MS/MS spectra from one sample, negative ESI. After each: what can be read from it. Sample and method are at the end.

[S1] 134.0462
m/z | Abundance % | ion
54.9539 | 1 | 
82.9097 | 1 | 
92.0243 | 3 | C4H2N3- (loss of CH2N2)
104.0229 | 1 | 
107.0351 | 7 | C4H3N4- (loss of HCN)
134.0462 | 100 | C5H4N5- precursor
Ion formula C5H4N5-; adduct and structure open. Confidence 1.00. Observed at 20.7 min. Energy setting: 30.

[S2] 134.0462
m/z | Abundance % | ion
92.0244 | 3 | C4H2N3- (loss of CH2N2)
105.0206 | 1 | C4HN4- (loss of CH3N)
105.9205 | 1 | 
107.0352 | 9 | C4H3N4- (loss of HCN)
130.9532 | 1 | 
134.0462 | 100 | C5H4N5- precursor
Ion formula C5H4N5-; adduct and structure open. Confidence 1.00. Observed at 20.8 min. Energy setting: 30.

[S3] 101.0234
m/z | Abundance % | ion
50.9798 | 8 | 
57.0334 | 8 | C3H5O- (loss of CO2)
59.0127 | 43 | C2H3O2- (loss of C2H2O)
71.0128 | 20 | C3H3O2- (loss of CH2O)
73.0284 | 100 | C3H5O2- (loss of CO)
101.0234 | 60 | C4H5O3- precursor
Ion formula C4H5O3-; adduct and structure open. Confidence 0.91. Observed at 20.8 min. Energy setting: 30.

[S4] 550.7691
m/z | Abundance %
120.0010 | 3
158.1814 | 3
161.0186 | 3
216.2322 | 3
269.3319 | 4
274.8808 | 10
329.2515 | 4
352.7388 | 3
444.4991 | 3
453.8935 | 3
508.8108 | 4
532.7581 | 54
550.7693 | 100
Unassigned. Observed at 20.8 min. Energy setting: 30.

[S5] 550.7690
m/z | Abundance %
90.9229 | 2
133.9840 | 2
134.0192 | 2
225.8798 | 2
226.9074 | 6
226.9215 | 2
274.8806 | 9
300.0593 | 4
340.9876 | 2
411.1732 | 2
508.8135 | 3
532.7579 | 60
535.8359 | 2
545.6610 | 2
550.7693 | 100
Unknown. Observed at 20.9 min. Energy setting: 30.

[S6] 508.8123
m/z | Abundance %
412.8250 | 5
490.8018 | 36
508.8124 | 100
Not annotated. Observed at 20.9 min. Energy setting: 30.

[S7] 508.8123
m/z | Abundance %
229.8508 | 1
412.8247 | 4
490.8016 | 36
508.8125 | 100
Unknown. Observed at 21.2 min. Energy setting: 30.

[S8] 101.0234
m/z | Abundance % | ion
59.0127 | 41 | C2H3O2- (loss of C2H2O)
71.0128 | 15 | C3H3O2- (loss of CH2O)
73.0285 | 100 | C3H5O2- (loss of CO)
101.0234 | 54 | C4H5O3- precursor
Ion formula C4H5O3-; adduct and structure open. Confidence 0.91. Observed at 21.2 min. Energy setting: 30.

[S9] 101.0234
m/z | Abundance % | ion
59.0127 | 43 | C2H3O2- (loss of C2H2O)
71.0127 | 17 | C3H3O2- (loss of CH2O)
73.0284 | 100 | C3H5O2- (loss of CO)
101.0233 | 62 | C4H5O3- precursor
Ion formula C4H5O3-; adduct and structure open. Confidence 0.91. Observed at 21.3 min. Energy setting: 30.

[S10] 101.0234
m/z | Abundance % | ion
53.0230 | 11 | 
59.0128 | 54 | C2H3O2- (loss of C2H2O)
71.0128 | 22 | C3H3O2- (loss of CH2O)
73.0285 | 100 | C3H5O2- (loss of CO)
101.0234 | 56 | C4H5O3- precursor
Ion formula C4H5O3-; adduct and structure open. Confidence 0.91. Observed at 21.4 min. Energy setting: 30.

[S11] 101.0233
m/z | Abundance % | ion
52.9554 | 13 | 
59.0127 | 64 | C2H3O2- (loss of C2H2O)
71.0126 | 14 | C3H3O2- (loss of CH2O)
73.0284 | 100 | C3H5O2- (loss of CO)
101.0235 | 67 | C4H5O3- precursor
101.0266 | 11 | 
Ion formula C4H5O3-; adduct and structure open. Confidence 0.91. Observed at 21.4 min. Energy setting: 30.

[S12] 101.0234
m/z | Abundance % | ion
59.0127 | 47 | C2H3O2- (loss of C2H2O)
71.0127 | 20 | C3H3O2- (loss of CH2O)
73.0284 | 100 | C3H5O2- (loss of CO)
90.9750 | 9 | 
101.0235 | 58 | C4H5O3- precursor
Ion formula C4H5O3-; adduct and structure open. Confidence 0.91. Observed at 21.5 min. Energy setting: 30.

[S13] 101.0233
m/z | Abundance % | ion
58.0079 | 10 | 
59.0127 | 52 | C2H3O2- (loss of C2H2O)
68.0760 | 11 | 
71.0127 | 23 | C3H3O2- (loss of CH2O)
73.0284 | 100 | C3H5O2- (loss of CO)
101.0233 | 56 | C4H5O3- precursor
Ion formula C4H5O3-; adduct and structure open. Confidence 0.91. Observed at 21.5 min. Energy setting: 30.

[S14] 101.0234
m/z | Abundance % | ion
54.0333 | 7 | 
55.0179 | 8 | C3H3O- (loss of CH2O2)
59.0127 | 38 | C2H3O2- (loss of C2H2O)
71.0127 | 21 | C3H3O2- (loss of CH2O)
73.0284 | 100 | C3H5O2- (loss of CO)
101.0234 | 51 | C4H5O3- precursor
Ion formula C4H5O3-; adduct and structure open. Confidence 0.91. Observed at 21.6 min. Energy setting: 30.

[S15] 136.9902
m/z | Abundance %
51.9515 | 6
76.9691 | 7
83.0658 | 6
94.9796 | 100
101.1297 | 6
No confident match or formula. Observed at 21.6 min. Energy setting: 30.

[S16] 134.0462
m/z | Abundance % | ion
75.1043 | 1 | 
92.0245 | 2 | C4H2N3- (loss of CH2N2)
94.0835 | 1 | 
100.0094 | 1 | 
107.0353 | 9 | C4H3N4- (loss of HCN)
134.0463 | 100 | C5H4N5- precursor
Ion formula C5H4N5-; adduct and structure open. Confidence 1.00. Observed at 21.7 min. Energy setting: 30.

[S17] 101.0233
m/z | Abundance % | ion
52.9518 | 10 | 
59.0128 | 66 | C2H3O2- (loss of C2H2O)
71.0128 | 24 | C3H3O2- (loss of CH2O)
73.0284 | 100 | C3H5O2- (loss of CO)
82.9396 | 11 | 
101.0234 | 69 | C4H5O3- precursor
Ion formula C4H5O3-; adduct and structure open. Confidence 0.91. Observed at 21.7 min. Energy setting: 30.

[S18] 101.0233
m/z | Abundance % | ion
55.0180 | 10 | C3H3O- (loss of CH2O2)
59.0127 | 57 | C2H3O2- (loss of C2H2O)
71.0127 | 24 | C3H3O2- (loss of CH2O)
73.0284 | 100 | C3H5O2- (loss of CO)
76.9137 | 9 | 
101.0233 | 67 | C4H5O3- precursor
Ion formula C4H5O3-; adduct and structure open. Confidence 0.91. Observed at 21.8 min. Energy setting: 30.

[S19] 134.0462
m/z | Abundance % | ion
54.0066 | 1 | 
92.0243 | 1 | C4H2N3- (loss of CH2N2)
107.0353 | 7 | C4H3N4- (loss of HCN)
134.0463 | 100 | C5H4N5- precursor
Ion formula C5H4N5-; adduct and structure open. Confidence 1.00. Observed at 21.8 min. Energy setting: 30.

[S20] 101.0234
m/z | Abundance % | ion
57.9481 | 9 | 
58.9422 | 8 | 
59.0127 | 55 | C2H3O2- (loss of C2H2O)
63.0003 | 9 | 
71.0128 | 23 | C3H3O2- (loss of CH2O)
73.0284 | 100 | C3H5O2- (loss of CO)
101.0233 | 56 | C4H5O3- precursor
Ion formula C4H5O3-; adduct and structure open. Confidence 0.91. Observed at 21.8 min. Energy setting: 30.

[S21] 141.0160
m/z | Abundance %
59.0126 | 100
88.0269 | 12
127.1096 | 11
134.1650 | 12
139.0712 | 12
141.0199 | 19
Unknown. Observed at 21.9 min. Energy setting: 30.

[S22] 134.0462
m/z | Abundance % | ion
63.0341 | 1 | 
69.0941 | 1 | 
83.9103 | 1 | 
92.0243 | 3 | C4H2N3- (loss of CH2N2)
107.0352 | 10 | C4H3N4- (loss of HCN)
134.0462 | 100 | C5H4N5- precursor
Ion formula C5H4N5-; adduct and structure open. Confidence 1.00. Observed at 21.9 min. Energy setting: 30.

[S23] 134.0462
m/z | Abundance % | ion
92.0243 | 3 | C4H2N3- (loss of CH2N2)
93.8795 | 1 | 
107.0353 | 9 | C4H3N4- (loss of HCN)
107.8610 | 1 | 
123.8366 | 1 | 
134.0462 | 100 | C5H4N5- precursor
Ion formula C5H4N5-; adduct and structure open. Confidence 1.00. Observed at 21.9 min. Energy setting: 30.

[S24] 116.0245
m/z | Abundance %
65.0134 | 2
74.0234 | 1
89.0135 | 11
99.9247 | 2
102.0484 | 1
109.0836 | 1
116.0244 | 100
No annotation. Observed at 22.0 min. Energy setting: 30.

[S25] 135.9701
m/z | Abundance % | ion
79.9562 | 1 | 
80.9641 | 6 | HO3S- (loss of C2HNO)
105.9593 | 2 | CNO3S- (loss of CH2O)
121.1103 | 2 | 
135.9700 | 100 | C2H2NO4S- precursor
Ion C2H2NO4S-, likely [M-H]- of C2H3NO4S; structure open. Confidence 0.96. Observed at 22.0 min. Energy setting: 30.
Structure candidates for C2H3NO4S [M-H]-, most likely first: isocyanatomethanesulfonic acid, O=C=NCS(=O)(=O)O 0.19 | O=C1COS(=O)(=O)N1 (in silico) 0.05 | not listed 0.76

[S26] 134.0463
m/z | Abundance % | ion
53.0456 | 1 | 
92.0244 | 2 | C4H2N3- (loss of CH2N2)
107.0354 | 8 | C4H3N4- (loss of HCN)
132.1670 | 1 | 
134.0463 | 100 | C5H4N5- precursor
Ion formula C5H4N5-; adduct and structure open. Confidence 1.00. Observed at 22.0 min. Energy setting: 30.

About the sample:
Source: Mus musculus
Mass spectrometer: Thermo Q Exactive HF-X Orbitrap
Preparation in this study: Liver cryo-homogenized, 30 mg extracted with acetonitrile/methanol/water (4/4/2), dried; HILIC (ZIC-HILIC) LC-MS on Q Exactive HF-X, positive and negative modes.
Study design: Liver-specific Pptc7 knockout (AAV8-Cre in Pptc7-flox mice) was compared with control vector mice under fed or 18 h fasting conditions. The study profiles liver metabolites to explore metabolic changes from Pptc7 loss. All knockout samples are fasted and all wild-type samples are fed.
Treatment: fed (control)
Genotype: wild type
Extract: acetonitrile/methanol/water 4/4/2
Material: Liver
Method: HILIC negative mode
Data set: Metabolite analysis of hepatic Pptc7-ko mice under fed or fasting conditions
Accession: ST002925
